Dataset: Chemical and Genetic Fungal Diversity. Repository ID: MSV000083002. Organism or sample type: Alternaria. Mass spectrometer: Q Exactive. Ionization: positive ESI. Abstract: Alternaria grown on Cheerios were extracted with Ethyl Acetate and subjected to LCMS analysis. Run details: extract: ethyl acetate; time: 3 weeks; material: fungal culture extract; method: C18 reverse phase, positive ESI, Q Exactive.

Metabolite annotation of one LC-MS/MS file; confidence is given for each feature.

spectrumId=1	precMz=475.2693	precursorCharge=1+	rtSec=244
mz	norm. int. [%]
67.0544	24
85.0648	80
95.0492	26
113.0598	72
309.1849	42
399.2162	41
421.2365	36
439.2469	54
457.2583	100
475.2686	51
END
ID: Ion formula probably C27H39O7+.
Annotated peaks: 67.0544: C5H7+ | 85.0648: C5H9O+ | 95.0492: C6H7O+ | 113.0598: C6H9O2+ | 309.1849: C21H25O2+ | 399.2162: C24H31O5+ | 421.2365: C27H33O4+ | 439.2469: C27H35O5+ | 457.2583: C27H37O6+ | 475.2686: C27H39O7+ (precursor)

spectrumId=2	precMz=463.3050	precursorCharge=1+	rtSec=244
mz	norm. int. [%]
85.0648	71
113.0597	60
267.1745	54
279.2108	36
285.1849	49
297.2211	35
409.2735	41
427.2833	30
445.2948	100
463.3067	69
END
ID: Ion formula C27H43O6+; adduct and structure open. Likely class: Steroids and steroid derivatives.
Annotated peaks: 85.0648: C5H9O+ | 113.0597: C6H9O2+ | 285.1849: C19H25O2+ | 297.2211: C21H29O+ | 409.2735: C27H37O3+ | 427.2833: C27H39O4+ | 445.2948: C27H41O5+ | 463.3067: C27H43O6+ (precursor)

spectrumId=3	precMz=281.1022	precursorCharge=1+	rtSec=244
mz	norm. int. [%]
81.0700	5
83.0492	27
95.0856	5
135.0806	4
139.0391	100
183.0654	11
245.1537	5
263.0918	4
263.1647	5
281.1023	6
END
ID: Likely formula C14H16O6 ([M+H]+, ion C14H17O6+).
Annotated peaks: 81.0700: C6H9+ | 83.0492: C5H7O+ | 95.0856: C7H11+ | 135.0806: C9H11O+ | 139.0391: C7H7O3+ | 183.0654: C9H11O4+ | 263.0918: C14H15O5+ | 281.1023: C14H17O6+ (precursor)

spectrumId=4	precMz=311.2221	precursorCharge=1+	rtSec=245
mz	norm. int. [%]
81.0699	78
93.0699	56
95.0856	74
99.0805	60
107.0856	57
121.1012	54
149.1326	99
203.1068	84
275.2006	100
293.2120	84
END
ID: Ion formula C18H31O4+; adduct and structure open.
Annotated peaks: 81.0699: C6H9+ | 93.0699: C7H9+ | 95.0856: C7H11+ | 99.0805: C6H11O+ | 107.0856: C8H11+ | 121.1012: C9H13+ | 149.1326: C11H17+ | 275.2006: C18H27O2+ | 293.2120: C18H29O3+

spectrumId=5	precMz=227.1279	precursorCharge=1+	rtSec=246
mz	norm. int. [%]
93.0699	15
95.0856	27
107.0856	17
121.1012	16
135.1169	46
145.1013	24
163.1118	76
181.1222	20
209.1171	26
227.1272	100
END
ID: Likely formula C12H18O4 ([M+H]+, ion C12H19O4+).
Annotated peaks: 93.0699: C7H9+ | 95.0856: C7H11+ | 107.0856: C8H11+ | 121.1012: C9H13+ | 135.1169: C10H15+ | 145.1013: C11H13+ | 163.1118: C11H15O+ | 181.1222: C11H17O2+ | 209.1171: C12H17O3+ | 227.1272: C12H19O4+ (precursor)

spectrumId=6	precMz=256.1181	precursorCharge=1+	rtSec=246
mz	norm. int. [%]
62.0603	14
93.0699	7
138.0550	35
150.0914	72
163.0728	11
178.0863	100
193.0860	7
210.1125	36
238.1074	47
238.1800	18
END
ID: Likely formula C12H17NO5 ([M+H]+, ion C12H18NO5+).
Annotated peaks: 62.0603: C2H8NO+ | 93.0699: C7H9+ | 138.0550: C7H8NO2+ | 150.0914: C9H12NO+ | 178.0863: C10H12NO2+ | 193.0860: C11H13O3+ | 210.1125: C11H16NO3+ | 238.1074: C12H16NO4+

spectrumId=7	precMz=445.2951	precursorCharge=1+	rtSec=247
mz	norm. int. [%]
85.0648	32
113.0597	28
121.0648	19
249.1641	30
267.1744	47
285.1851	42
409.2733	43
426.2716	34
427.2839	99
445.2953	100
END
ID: Ion formula C27H41O5+; adduct and structure open. Likely class: Steroids and steroid derivatives. May be an in-source fragment of 2.
Annotated peaks: 85.0648: C5H9O+ | 113.0597: C6H9O2+ | 121.0648: C8H9O+ | 267.1744: C19H23O+ | 285.1851: C19H25O2+ | 409.2733: C27H37O3+ | 427.2839: C27H39O4+ | 445.2953: C27H41O5+ (precursor)

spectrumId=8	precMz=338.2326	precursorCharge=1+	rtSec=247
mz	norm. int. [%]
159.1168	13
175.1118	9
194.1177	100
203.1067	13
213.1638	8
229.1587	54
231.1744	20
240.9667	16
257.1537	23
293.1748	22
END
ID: Ion formula C19H32NO4+; adduct and structure open.
Annotated peaks: 159.1168: C12H15+ | 175.1118: C12H15O+ | 194.1177: C11H16NO2+ | 213.1638: C16H21+ | 229.1587: C16H21O+ | 231.1744: C16H23O+ | 257.1537: C17H21O2+ | 293.1748: C17H25O4+
